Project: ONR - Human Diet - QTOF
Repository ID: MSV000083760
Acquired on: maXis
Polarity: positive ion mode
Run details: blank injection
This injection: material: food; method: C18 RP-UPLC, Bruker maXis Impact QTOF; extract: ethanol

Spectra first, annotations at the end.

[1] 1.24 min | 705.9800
strong (>30%): 644.0081 [C19H22FKO19S+•]
medium (5-30%): 582.0161 602.0222 [C17H22FKNO17S+] 603.0289 [C19H20FO19S+] 622.0286 [C19H21KNO20+ (HFS2 lost)] 645.0145 646.0185 705.9790 [C19H22FKNO20S2+ (precursor)]
[2] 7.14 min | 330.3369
strong (>30%): 330.3369 [C20H44NO2+ (precursor)]
medium (5-30%): 88.0758 106.0869 312.3269 [C20H42NO+ (H2O lost)]
weak (<5%): 70.0646 102.0914 153.0068 268.2970 286.3098 [C18H40NO+ (C2H4O lost)] 313.3286
[3] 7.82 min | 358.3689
strong (>30%): 358.3681 [C22H48NO2+ (precursor)]
medium (5-30%): 88.0759 340.3589 [C22H46NO+ (H2O lost)]
weak (<5%): 106.0869 314.3433 341.3557
[4] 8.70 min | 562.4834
strong (>30%): 544.4730 [C35H62NO3+ (H2O lost)] 562.4836 [C35H64NO4+ (precursor)]
medium (5-30%): 163.1492 [C12H19+] 526.4617 [C35H60NO2+ (2 H2O lost)] 545.4758 559.5132 560.5071
weak (<5%): 109.1014 [C8H13+] 159.1033 161.1328 [C12H17+] 175.1338 [C9H19O3+] 191.1782 467.3770 527.4686 [C35H61NO2+•] 560.3746
[5] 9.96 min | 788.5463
strong (>30%): 184.0732 603.5347 [C39H71O4+]
medium (5-30%): 604.5432 [C35H75NO4P+] 605.5513 [C39H73O4+] 606.5496
weak (<5%): 149.1350 185.0841 284.8146 601.5248
[6] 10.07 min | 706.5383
strong (>30%): 184.0732 [C5H15NO4P+]
medium (5-30%): 73.0474 185.0738 223.0651 224.0640 225.0451 266.9965 281.0532 282.0516 285.0114 286.0091 287.0143 299.0646 300.0605 301.0584 341.0177 355.0696 356.0726 357.0666 358.0664 359.0345 360.0262 361.0301 372.1007 373.0952 430.0888 431.0923
weak (<5%): 149.0438 [C5H9O5+] 197.0766 227.0423 268.9911 333.2894 343.0143 362.0269 371.1020 446.1163

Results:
1 (705.9800): Formula only (level 4): C19H22FNO20S2, [M+K]+.
2 (330.3369): Ion formula C20H44NO2+; adduct and structure open. Confidence 1.00.
3 (358.3689): Ion formula C22H48NO2+; adduct and structure open. Confidence 1.00.
4 (562.4834): Ion formula C35H64NO4+; adduct and structure open. Confidence 0.94.
5 (788.5463): Level 3: PS 36:2 | C42H78NO10P | [M+H]+.
6 (706.5383): phosphatidylcholine; PC 30:0; C38H76NO8P; [M+H]+.
